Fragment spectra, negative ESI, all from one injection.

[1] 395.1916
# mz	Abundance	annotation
349.1856	100	C16H29O8- (loss of CH2O2)
71.0139	55	C3H3O2-
85.0295	43	C4H5O2-
218.1875	40
59.0138	37	C2H3O2-
101.0243	34	C4H5O3-
89.0245	32	C3H5O3-
161.0451	30	C6H9O5-
69.0346	23	C4H5O-
116.9282	20
209.0446	16	C10H9O5-
113.0243	15	C5H5O3-
178.1549	14
163.0394	13	C9H7O3-
ID: Ion formula probably C17H31O10-.

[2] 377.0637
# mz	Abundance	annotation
135.0451	100	C8H7O2-
85.0295	20	C4H5O2-
341.0875	16	C15H17O9- (loss of HCl)
179.0350	8	C9H7O4-
191.0191	6	C6H7O7-
297.0977	6	C14H17O7- (loss of CHClO2)
59.0138	4	C2H3O2-
57.0344	3
71.0139	3
377.0612	3	precursor
136.0488	2
ID: C15H18ClO9-; most likely C15H18O9 as [M+Cl]-. No structure assigned.

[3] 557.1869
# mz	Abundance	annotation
557.1853	100	precursor
317.1028	54	C17H17O6-
347.1133	27	C18H19O7-
261.1128	17	C15H17O4-
437.1452	14	C21H25O10-
231.0645	14
232.0737	12	C13H12O4-•
289.1079	11	C16H17O5-
113.0241	10	C5H5O3-
85.0293	7	C4H5O2-
231.1007	6
329.1019	6	C18H17O6-
202.0630	6	C12H10O3-•
71.0136	6	C3H3O2-
ID: C25H33O14-; most likely C25H34O14 as [M-H]-. No structure assigned.

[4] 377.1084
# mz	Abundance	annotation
85.0293	100	C4H5O2-
191.0189	38	C6H7O7-
57.0344	14	C3H5O-
147.0296	13	C5H7O5-
262.9655	11
59.0137	10	C2H3O2-
129.0190	10	C5H5O4-
377.1042	8	precursor
83.0137	7	C4H3O2-
69.0344	7	C4H5O-
147.0448	6	C9H7O2-
71.0137	6	C3H3O2-
111.0085	6	C5H3O3-
99.0085	5	C4H3O3-
ID: Composition C15H21O11-; not identified further.

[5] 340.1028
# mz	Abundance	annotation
193.0499	100	C10H9O4-
134.0369	99	C8H6O2-•
161.0452	52	C6H9O5-
165.0400	51	C5H9O6-
71.0137	26	C3H3O2-
75.0086	22	C2H3O3-
85.0291	12	C4H5O2-
101.0240	12	C4H5O3-
135.0449	11	C8H7O2-
117.0343	11	C8H5O-
113.0241	11	C5H5O3-
179.0348	8	C9H7O4-
147.0295	8	C5H7O5-
59.0138	8	C2H3O2-
ID: C15H18NO8-; most likely C15H19NO8 as [M-H]-. No structure assigned.
Possible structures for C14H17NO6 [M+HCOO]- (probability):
  Prulaurasin, N#CC(OC1OC(CO)C(O)C(O)C1O)c1ccccc1, p=10%
  not listed, p=90%

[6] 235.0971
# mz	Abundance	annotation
235.0972	100	precursor
151.0397	40	C8H7O3- (loss of C5H8O)
68.9981	36	C3HO2-
123.0448	28	C7H7O2-
105.0379	16
207.1024	14	C12H15O3- (loss of CO)
191.1073	13	C12H15O2- (loss of CO2)
81.0343	6	C5H5O-
149.0238	6	C8H5O3- (loss of C5H10O)
163.1129	5	C11H15O- (loss of C2O3)
233.0809	5
79.0552	4	C6H7-
165.0921	4	C10H13O2- (loss of C3H2O2)
150.0316	4
ID: Composition C13H15O4-; not identified further. Class: Organooxygen compounds.

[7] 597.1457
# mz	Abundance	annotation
152.0114	100	C7H4O4-•
597.1458	89	precursor
108.0217	57	C6H4O2-•
153.0192	24	C7H5O4-
109.0296	23	C6H5O2-
429.1032	22	C18H21O12-
167.0349	21	C8H7O4-
123.0451	15	C7H7O2-
447.1146	10	C18H23O13-
91.0190	5
163.0403	3
71.0141	3
85.0297	2
ID: Composition C26H29O16-; not identified further. Class: Tannins.

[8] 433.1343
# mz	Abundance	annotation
85.0294	100	C4H5O2-
191.0196	33	C6H7O7-
147.0298	19	C5H7O5-
57.0345	14	C3H5O-
433.1372	13	precursor
59.0138	12	C2H3O2-
129.0193	11	C5H5O4-
87.0086	6	C3H3O3-
209.0294	4	C6H9O8-
111.0086	4	C5H3O3-
71.0137	4
84.0213	3
83.0136	3
313.0733	3
ID: C18H25O12-; most likely C18H26O12 as [M-H]-. No structure assigned.

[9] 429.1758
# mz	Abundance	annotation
59.0138	100	C2H3O2-
429.1760	92	precursor
73.0294	21	C3H5O2-
207.1025	17	C12H15O3-
71.0138	16	C3H3O2-
101.0242	14	C4H5O3-
387.1658	12	C18H27O9- (loss of C2H2O)
163.1127	7	C11H15O-
369.1546	6	C18H25O8- (loss of C2H4O2)
89.0243	6	C3H5O3-
83.0138	5	C4H3O2-
113.0244	5	C5H5O3-
85.0295	3
119.0347	2
ID: Composition C20H29O10-; not identified further. Class: Fatty Acyls.

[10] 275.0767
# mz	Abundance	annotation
159.0659	100	C7H11O4-
97.0657	47	C6H9O-
115.9202	18
71.0137	12	C3H3O2-
115.0759	12	C6H11O2-
59.0138	9	C2H3O2-
116.9283	8
115.0036	7	C4H3O4-
95.0500	7	C6H7O-
215.0918	5
99.9253	4
171.1023	4
233.1032	4
160.0685	2
ID: C11H15O8-; most likely C11H16O8 as [M-H]-. No structure assigned. Class: Hydroxy acids and derivatives.
Possible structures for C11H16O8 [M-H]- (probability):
  O=C(O)CCCCCC(=O)OC(CC(=O)O)C(=O)O (in silico), p=20%
  not listed, p=80%

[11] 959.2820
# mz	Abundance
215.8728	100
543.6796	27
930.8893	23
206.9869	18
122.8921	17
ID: No annotation.

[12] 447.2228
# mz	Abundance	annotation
59.0137	100	C2H3O2-
71.0138	25	C3H3O2-
101.0242	18	C4H5O3-
73.0293	16	C3H5O2-
89.0243	14	C3H5O3-
113.0240	12	C5H5O3-
85.0294	10	C4H5O2-
167.1072	9	C10H15O2-
161.0455	8	C6H9O5-
152.0113	6
401.1456	5
149.0969	5	C10H13O-
115.9205	4
69.0347	4	C4H5O-
ID: Composition C21H35O10-; not identified further. Class: Prenol lipids.

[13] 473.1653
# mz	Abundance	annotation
179.0711	100	C10H11O3-
59.0138	53	C2H3O2-
429.1764	32	C20H29O10- (loss of CO2)
137.0606	15	C8H9O2-
71.0137	14	C3H3O2-
216.0632	14	C9H12O6-•
163.0393	12	C9H7O3-
73.0292	11	C3H5O2-
101.0241	10	C4H5O3-
135.0445	8	C8H7O2-
89.0243	7	C3H5O3-
207.1025	7	C12H15O3-
191.0556	6	C7H11O6-
437.2021	6
ID: C21H29O12-; most likely C21H30O12 as [M-H]-. No structure assigned.

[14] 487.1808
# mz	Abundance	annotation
179.0348	100	C9H7O4-
193.0867	95	C11H13O3-
135.0451	75	C8H7O2-
161.0242	25	C9H5O3-
116.9285	23
123.0452	20	C7H7O2-
115.9206	16
99.9258	16
133.0293	10	C8H5O2-
487.1782	9	precursor
149.0243	7	C8H5O3-
451.0686	7
71.0138	7	C3H3O2-
113.0244	6	C5H5O3-
ID: Composition C22H31O12-; not identified further.

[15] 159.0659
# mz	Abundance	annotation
97.0658	100	C6H9O- (loss of CH2O3)
115.0763	40	C6H11O2- (loss of CO2)
113.0244	35	C5H5O3- (loss of C2H6O)
159.0661	30	precursor
57.0345	27	C3H5O-
97.0294	21	C5H5O2- (loss of C2H6O2)
95.0503	20	C6H7O- (loss of CH2O2 + H2O)
115.0401	19	C5H7O3- (loss of C2H4O)
69.0346	16	C4H5O- (loss of C3H6O3)
141.0192	15
72.9931	13	C2HO3- (loss of C5H10O)
131.0348	12	C5H7O4- (loss of C2H4)
71.0502	9	C4H7O- (loss of C3H4O3)
87.0087	7	C3H3O3- (loss of C4H8O)
ID: Composition C7H11O4-; not identified further. Class: Fatty Acyls. Co-elutes with scan 10, which gives this ion as a fragment: possibly formed in the source.

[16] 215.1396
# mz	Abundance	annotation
215.1397	100	precursor
197.1292	66	C10H17N2O2- (loss of H2O)
84.0453	19	C4H6NO-
128.0350	14	C5H6NO3- (loss of C5H13N)
171.1500	12	C9H19N2O- (loss of CO2)
74.0247	9	C2H4NO2-
82.0297	8	C4H4NO-
141.1031	7	C7H13N2O- (loss of C3H6O2)
169.1343	6	C9H17N2O- (loss of CH2O2)
167.1185	5	C9H15N2O- (loss of CH4O2)
72.0090	4	C2H2NO2-
128.1077	4	C7H14NO- (loss of C3H5NO2)
86.0246	4	C3H4NO2-
198.1326	2
ID: Composition C10H19N2O3-; not identified further. Class: Carboxylic acids and derivatives.

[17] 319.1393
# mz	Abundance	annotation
319.1397	100	precursor
59.0137	81	C2H3O2-
71.0137	39	C3H3O2-
89.0243	37	C3H5O3-
101.0243	28	C4H5O3-
139.0762	18	C8H11O2-
119.0347	14	C4H7O4-
113.0245	13	C5H5O3-
85.0293	10	C4H5O2-
72.9929	6	C2HO3-
203.0925	5
125.0606	5	C7H9O2-
207.1026	5
95.0136	4	C5H3O2-
ID: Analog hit: 2-methylidene-4-[(2R,3R,4S,5S,6R)-3,4,5-trihydroxy-6-(hydroxymethyl)oxan-2-yl]oxybutanoic acid | C=C(CCOC1OC(CO)C(O)C(O)C1O)C(=O)O | [M-H]- | delta +42.0470 | +C3H6. Ion C14H23O8-, neutral C14H24O8.

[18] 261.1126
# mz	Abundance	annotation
99.0085	100	C4H3O3-
243.1021	60	C15H15O3- (loss of H2O)
149.0603	38	C9H9O2-
139.0761	37	C8H11O2-
122.0370	36	C7H6O2-•
109.0292	36	C6H5O2-
121.0291	27	C7H5O2-
177.0552	18	C10H9O3- (loss of C5H8O)
261.1105	16	precursor
111.0812	15	C7H11O-
233.1181	14	C14H17O3- (loss of CO)
71.0138	13	C3H3O2-
121.0656	12	C8H9O-
150.0682	12	C9H10O2-•
ID: Composition C15H17O4-; not identified further.

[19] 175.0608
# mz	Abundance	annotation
115.0399	100	C5H7O3- (piece *C(O)(C(=O)O)C(C)C)
175.0609	45	precursor
85.0658	44	C5H9O- (loss of C2H2O4)
113.0607	42	C6H9O2- (loss of CH2O3)
157.0504	10	C7H9O4- (loss of H2O)
131.0712	9	C6H11O3- (loss of CO2)
72.9930	5
59.0138	4	C2H3O2- acetate or sugar cross-ring ion
116.0431	2
87.0450	2	C4H7O2- (loss of C3H4O3)
ID: [M-H]- of 2-Isopropylmalic acid (C7H12O5); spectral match. CC(C)C(O)(CC(=O)O)C(=O)O. Class: Lipids and lipid-like molecules > Fatty Acyls.

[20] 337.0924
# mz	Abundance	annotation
191.0557	100	C7H11O6- quinate
93.0344	7	C6H5O- (piece *c1ccc(O)cc1)
85.0294	7
163.0397	3	C9H7O3- coumarate
173.0451	3	C7H9O5- (piece *C1CC(O)(C(=O)O)CC(O)C1O)
119.0499	3
87.0085	2
192.0590	2
ID: Neutral formula C16H18O8 ([M-H]-); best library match 1,3,4-trihydroxy-5-[(E)-3-(4-hydroxyphenyl)prop-2-enoyl]oxycyclohexane-1-carboxylic acid, SMILES c1cc(O)ccc1C=CC(=O)OC1CC(O)(C(=O)O)CC(O)C1O.

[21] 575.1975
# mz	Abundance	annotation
209.0453	100	C10H9O5-
239.0559	70	C11H11O6-
167.0347	44	C8H7O4-
575.1980	36	precursor
335.1130	36	C17H19O7-
125.0243	34	C6H5O3-
123.0450	33	C7H7O2-
269.0662	30	C12H13O7-
365.1237	27	C18H21O8-
329.0875	22	C14H17O9-
455.1555	20	C21H27O11-
83.0139	14	C4H3O2-
179.0348	13	C9H7O4-
197.0450	13	C9H9O5-
ID: Composition C25H35O15-; not identified further.

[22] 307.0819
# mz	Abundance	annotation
263.0919	100	C14H15O5- (loss of CO2)
68.9981	30	C3HO2-
96.9929	29	C4HO3-
235.0973	27	C13H15O4- (loss of C2O3)
135.0447	16	C8H7O2-
165.0916	15
219.1019	14	C13H15O3- (loss of C2O4)
151.0396	13	C8H7O3-
123.0448	10	C7H7O2-
264.0950	8
207.1020	7	C12H15O3- (loss of C3O4)
233.0815	6	C13H13O4- (loss of C2H2O3)
191.1073	6	C12H15O2-
219.0660	5	C12H11O4- (loss of C3H4O3)
ID: Composition C15H15O7-; not identified further. Possibly formed in the source.

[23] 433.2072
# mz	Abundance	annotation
85.0293	100	C4H5O2-
191.0196	33	C6H7O7-
59.0137	30	C2H3O2-
147.0297	18	C5H7O5-
71.0138	16	C3H3O2-
57.0346	14	C3H5O-
215.8993	13
433.2063	12	precursor
129.0192	10	C5H5O4-
89.0245	8	C3H5O3-
313.0649	7
209.0304	7	C6H9O8-
113.0242	6	C5H5O3-
161.0450	5	C6H9O5-
ID: Composition C20H33O10-; not identified further.

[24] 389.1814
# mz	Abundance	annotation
389.1813	100	precursor
59.0138	65	C2H3O2-
85.0294	65	C4H5O2-
71.0137	26	C3H3O2-
89.0244	23	C3H5O3-
191.0191	19
209.1187	15	C12H17O3-
101.0241	15	C4H5O3-
57.0345	9	C3H5O-
113.0241	9	C5H5O3-
147.0294	9
98.9560	8
191.0555	8
119.0343	7	C4H7O4-
ID: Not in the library, but it fragments like 2-[2-[(Z)-pent-2-enyl]-3-[3,4,5-trihydroxy-6-(hydroxymethyl)oxan-2-yl]oxycyclopentyl]acetic acid (CCC=CCC1C(CC(=O)O)CCC1OC1OC(CO)C(O)C(O)C1O) offset by +15.9949 = +O. Likely C18H30O9, observed as [M-H]-. The formula is firmer than the structure.

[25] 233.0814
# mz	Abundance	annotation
233.0815	100	precursor
165.0916	21
204.0423	20	C11H8O4-•
149.0240	17	C8H5O3- (loss of C5H8O)
81.0344	14	C5H5O-
123.0811	14
105.0343	11	C7H5O-
205.0506	9	C11H9O4- (loss of C2H4)
125.0604	9	C7H9O2-
189.0916	8	C12H13O2- (loss of CO2)
203.0345	7	C11H7O4- (loss of C2H6)
205.0859	6	C12H13O3- (loss of CO)
65.0032	5	C4HO-
161.0968	5	C11H13O- (loss of C2O3)
ID: Composition C13H13O4-; not identified further. Possibly formed in the source.

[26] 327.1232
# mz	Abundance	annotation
327.1237	100	precursor
297.0767	98	C17H13O5- (loss of C2H6)
165.0401	74
312.1000	67	C18H16O5-•
75.0086	30	C2H3O3-
309.1127	27	C19H17O4- (loss of H2O)
269.0816	24	C16H13O4- (loss of C3H6O)
279.0664	23	C17H11O4- (loss of C2H8O)
121.0291	22	C7H5O2-
175.0396	22	C10H7O3-
135.0450	13	C8H7O2-
267.0667	11	C16H11O4- (loss of C3H8O)
147.0450	10	C9H7O2-
251.0706	10	C16H11O3- (loss of C3H8O2)
ID: C19H19O5-; most likely C19H20O5 as [M-H]-. No structure assigned.

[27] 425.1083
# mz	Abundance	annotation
135.0296	100	C4H7O5-
75.0086	35	C2H3O3-
245.0815	29	C14H13O4-
217.0867	25	C13H13O3-
263.0916	10	C14H15O5-
89.0243	6	C3H5O3-
233.0818	4
59.0138	4
72.9928	3
381.1177	3
207.1022	2
235.0969	2
96.9928	2
117.0189	2
ID: Ion formula probably C19H21O11-.

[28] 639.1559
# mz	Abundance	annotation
152.0112	100	C7H4O4-•
161.0237	71	C9H5O3-
108.0212	66	C6H4O2-•
191.0342	53	C10H7O4-
209.0457	37	C10H9O5-
639.1585	35	precursor
595.1650	31	C27H31O15- (loss of CO2)
179.0344	27	C9H7O4-
147.0446	25	C9H7O2-
133.0294	21	C8H5O2-
429.1039	20	C18H21O12-
72.9932	18	C2HO3-
135.0450	18	C8H7O2-
109.0293	14	C6H5O2-
ID: Ion formula probably C28H31O17-.

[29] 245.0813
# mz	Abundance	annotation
217.0866	100	C13H13O3- (loss of CO)
245.0815	79	precursor
173.0242	13
187.0397	8	C11H7O3- (loss of C3H6O)
173.0968	6	C12H13O- (loss of C2O3)
218.0900	6
188.0478	3
220.0372	3
ID: Composition C14H13O4-; not identified further. Class: Coumarins and derivatives. Possibly an in-source product of scan 27.

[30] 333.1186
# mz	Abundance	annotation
217.1078	100	C10H17O5-
199.0974	22	C10H15O4-
155.1075	19	C9H15O2-
137.0968	10	C9H13O-
71.0138	8	C3H3O2-
115.0035	7	C4H3O4-
181.0865	5	C10H13O3-
173.1179	4	C9H17O3-
127.1126	4
83.0501	3
218.1117	3
ID: C14H21O9-; most likely C14H22O9 as [M-H]-. No structure assigned.
